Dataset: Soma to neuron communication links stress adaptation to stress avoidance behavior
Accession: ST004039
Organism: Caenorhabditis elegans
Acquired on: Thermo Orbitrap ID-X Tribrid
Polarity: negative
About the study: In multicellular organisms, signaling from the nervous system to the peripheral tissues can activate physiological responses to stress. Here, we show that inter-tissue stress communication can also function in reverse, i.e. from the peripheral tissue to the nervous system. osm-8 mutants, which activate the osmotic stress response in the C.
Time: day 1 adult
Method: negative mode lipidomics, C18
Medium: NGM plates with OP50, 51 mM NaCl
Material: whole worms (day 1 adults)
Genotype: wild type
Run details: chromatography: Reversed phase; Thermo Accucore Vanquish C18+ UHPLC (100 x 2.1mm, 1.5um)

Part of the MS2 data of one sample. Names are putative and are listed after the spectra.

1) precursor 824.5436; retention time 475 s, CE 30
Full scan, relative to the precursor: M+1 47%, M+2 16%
strong (>30%): 241.2173 [C15H29O2-] 301.2172 [C20H29O2-]
medium (5-30%): 257.2273 [C19H29-] 267.2329 [C17H31O2-] 275.2014 [C18H27O2-] 750.5080 [C42H73NO8P-]
weak (<5%): 168.0430 [C4H11NO4P-] 224.0693 242.2207 265.2171 [C17H29O2-] 277.2173 302.2207 466.2941 526.2939 751.5113
2) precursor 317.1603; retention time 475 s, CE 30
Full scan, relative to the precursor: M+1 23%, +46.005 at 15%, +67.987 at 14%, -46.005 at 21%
strong (>30%): 59.0137 [C2H3O2-] 87.0090 [C3H3O3-] 99.0452 [C5H7O2-] 317.1617 [precursor]
medium (5-30%): 57.0346 [C3H5O-] 78.9337 97.0655 [C6H9O-] 257.1386 [C13H21O5-]
3) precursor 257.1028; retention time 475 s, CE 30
strong (>30%): 73.0298 [C3H5O2-] 87.0090 [C3H3O3-] 116.9148 127.9525 153.0923 [C9H13O2-] 155.0711 [C8H11O3-] 194.9511 213.1147 257.1037 [precursor]
4) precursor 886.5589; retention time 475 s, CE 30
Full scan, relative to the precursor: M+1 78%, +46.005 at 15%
strong (>30%): 301.2170 [C20H29O2-] 303.2336 [C20H31O2-]
medium (5-30%): 257.2300 526.2900 812.5251 [C47H75NO8P-]
5) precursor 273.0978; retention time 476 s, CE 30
strong (>30%): 59.0139 [C2H3O2-] 87.0087 [C3H3O3-] 213.0775 [C10H13O5-] 273.0992 [precursor]
medium (5-30%): 57.0346 [C3H5O-] 101.0244 [C4H5O3-] 113.0606 [C6H9O2-] 169.0869 [C9H13O3-] 174.9094
6) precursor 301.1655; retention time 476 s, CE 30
strong (>30%): 59.0139 [C2H3O2-] 87.0089 [C3H3O3-] 301.1642 [precursor]
medium (5-30%): 99.0454 [C5H7O2-] 113.0609 [C6H9O2-] 144.0684 212.8534
7) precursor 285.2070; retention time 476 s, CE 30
strong (>30%): 59.0139 [C2H3O2-] 285.2085 [precursor]
medium (5-30%): 87.0095 [C3H3O3-]
8) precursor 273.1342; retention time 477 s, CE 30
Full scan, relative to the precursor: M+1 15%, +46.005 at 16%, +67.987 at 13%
strong (>30%): 59.0139 [C2H3O2-] 87.0091 [C3H3O3-] 213.0771 [C10H13O5-] 273.1355 [precursor]
medium (5-30%): 113.0619
9) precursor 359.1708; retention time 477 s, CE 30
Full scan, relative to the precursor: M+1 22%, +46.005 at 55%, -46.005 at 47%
strong (>30%): 59.0138 [C2H3O2-]
medium (5-30%): 61.0019 97.0664 [C6H9O-] 272.0229
10) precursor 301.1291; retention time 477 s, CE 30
strong (>30%): 59.0139 [C2H3O2-] 87.0083 [C3H3O3-]
medium (5-30%): 127.0766 [C7H11O2-] 301.1259 [precursor]
11) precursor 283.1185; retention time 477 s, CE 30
strong (>30%): 57.0345 [C3H5O-] 83.0503 [C5H7O-] 99.0451 [C5H7O2-] 179.1081 [C11H15O2-] 179.8537
12) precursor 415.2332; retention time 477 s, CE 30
strong (>30%): 59.0137 [C2H3O2-]
medium (5-30%): 87.0085 [C3H3O3-] 113.0610 [C6H9O2-] 143.0710 [C7H11O3-] 370.1015 399.7811 415.2331 [precursor]
13) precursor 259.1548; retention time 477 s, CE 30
strong (>30%): 59.0139 [C2H3O2-] 87.0085 [C3H3O3-] 259.1555 [precursor]
medium (5-30%): 57.0346 [C3H5O-] 73.0295 [C3H5O2-] 111.0815 [C7H11O-] 175.9061
14) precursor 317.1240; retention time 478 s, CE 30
strong (>30%): 57.0345 [C3H5O-] 59.0138 [C2H3O2-] 87.0086 [C3H3O3-] 99.0454 [C5H7O2-]
15) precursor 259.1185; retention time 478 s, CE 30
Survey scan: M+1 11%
strong (>30%): 59.0138 [C2H3O2-] 87.0087 [C3H3O3-] 259.1190 [precursor]
medium (5-30%): 51.9634 93.9874 99.0451 [C5H7O2-] 143.0716 [C7H11O3-]
16) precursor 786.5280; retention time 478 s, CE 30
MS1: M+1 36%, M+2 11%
strong (>30%): 227.2011 [C14H27O2-] 277.2174 [C18H29O2-]
medium (5-30%): 265.2173 [C17H29O2-] 712.4954
weak (<5%): 278.2195 371.3232 452.2771 [C21H43NO7P-] 651.6603
17) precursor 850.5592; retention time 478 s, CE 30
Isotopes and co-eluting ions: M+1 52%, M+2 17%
strong (>30%): 265.2178 [C17H29O2-] 279.2330 [C18H31O2-] 289.2172 [C19H29O2-] 303.2328 [C20H31O2-] 776.5292
medium (5-30%): 224.0686 [C7H15NO5P-] 277.2182 [C18H29O2-] 280.2365 291.2299 302.2221 305.3716 410.0720 534.5864
18) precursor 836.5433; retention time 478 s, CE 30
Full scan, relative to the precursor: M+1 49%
strong (>30%): 267.2319 [C17H31O2-] 287.2020 [C19H27O2-] 762.5090 [C43H73NO8P-]
medium (5-30%): 168.0437 [C4H11NO4P-] 173.8096 243.2124 [C18H27-] 253.2180 [C16H29O2-] 288.2053 301.2176 [C20H29O2-] 492.3090 [C24H47NO7P-] 725.1969 763.5134
weak (<5%): 92.9194 152.8995 189.1658 [C14H21-] 257.2294 678.3126
19) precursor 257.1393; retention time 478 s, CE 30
strong (>30%): 57.0348 [C3H5O-] 59.0138 [C2H3O2-] 87.0089 [C3H3O3-] 97.0656 [C6H9O-] 153.0927 [C9H13O2-] 200.9858 213.1127 [C11H17O4-] 257.1400 [precursor]
20) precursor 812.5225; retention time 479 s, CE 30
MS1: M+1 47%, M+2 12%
strong (>30%): 301.2162 [C20H29O2-] 302.2216 303.2331 [C20H31O2-] 304.2360
medium (5-30%): 168.0436 [C4H11NO4P-] 224.0723 [C14H10NO2-] 244.0594 [C6H15NO7P-] 251.2029 253.2177 [C16H29O2-] 257.2279 [C19H29-] 259.2416 260.2482 277.2183 278.2213 279.2308 281.2463 290.2199 518.4153 527.2956 739.5130 743.5229
weak (<5%): 247.0259
21) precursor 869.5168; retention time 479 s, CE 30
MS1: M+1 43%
strong (>30%): 241.0129 269.2497 869.5187 [precursor]
medium (5-30%): 128.1604 301.2179 [C20H29O2-] 313.8942 405.2394 567.2935 [C26H48O11P-]
22) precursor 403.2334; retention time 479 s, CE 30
strong (>30%): 59.0137 [C2H3O2-] 113.0613 [C6H9O2-]
medium (5-30%): 73.0291 [C3H5O2-] 97.0660 [C6H9O-] 131.9983 177.7813 296.9042

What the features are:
1 (824.5436): Fragments are those of a phosphatidylcholine. Mass fits PC 15:0_20:5, C43H76NO8P, as [M+CH3COO]-. Chain lengths come from the fragments; sn-positions and double-bond positions are open.
2 (317.1603): The ion is C15H25O7-. Estimated probability 0.92.
3 (257.1028): The ion is C12H17O6-.
4 (886.5589): PC 20:4_20:5, C48H78NO8P, [M+CH3COO]-; phosphatidylcholine by its class-specific fragments. Chain lengths come from the fragments; sn-positions and double-bond positions are open.
5 (273.0978): The ion is C12H17O7-.
6 (301.1655): The ion is C15H25O6-. Estimated probability 0.99.
7 (285.2070): The ion is C16H29O4-.
8 (273.1342): The ion is C13H21O6-. Estimated probability 1.00.
9 (359.1708): The ion is C17H27O8-.
10 (301.1291): The ion is C14H21O7-. Estimated probability 0.91.
11 (283.1185): The ion is C14H19O6-.
12 (415.2332): The ion is C21H35O8-. Estimated probability 0.98.
13 (259.1548): The ion is C13H23O5-.
14 (317.1240): The ion is C14H21O8-.
15 (259.1185): The ion is C12H19O6-.
16 (786.5280): [M+CH3COO]- of PC 14:0_18:3, C40H74NO8P (rule-based lipid annotation). Chain lengths come from the fragments; sn-positions and double-bond positions are open.
17 (850.5592): Ion C47H81NO10P-, likely [M+CH3COO]- of C45H78NO8P; structure open. Likely class: Glycerophospholipids. Estimated probability 0.77.
18 (836.5433): PC 36:6, C44H76NO8P, [M+CH3COO]-; phosphatidylcholine by its class-specific fragments. Sum composition; the individual chains are not resolved.
19 (257.1393): The ion is C13H21O5-.
20 (812.5225): Ion C47H75NO8P-, likely [M-H]- of C47H76NO8P; structure open. Likely class: Glycerophospholipids.
Possible structures for C47H76NO8P [M-H]- (probability): CCC=CCC=CCC=CCC=CCC=CCCCC(=O)OCC(COP(=O)(O)OCCN(C)C)OC(=O)CCCC=CCC=CCC=CCC=CCCCCC (0.22); other (0.78)
21 (869.5168): [M-H]- of PI 17:0_20:5, C46H79O13P (rule-based lipid annotation).
22 (403.2334): The ion is C20H35O8-.
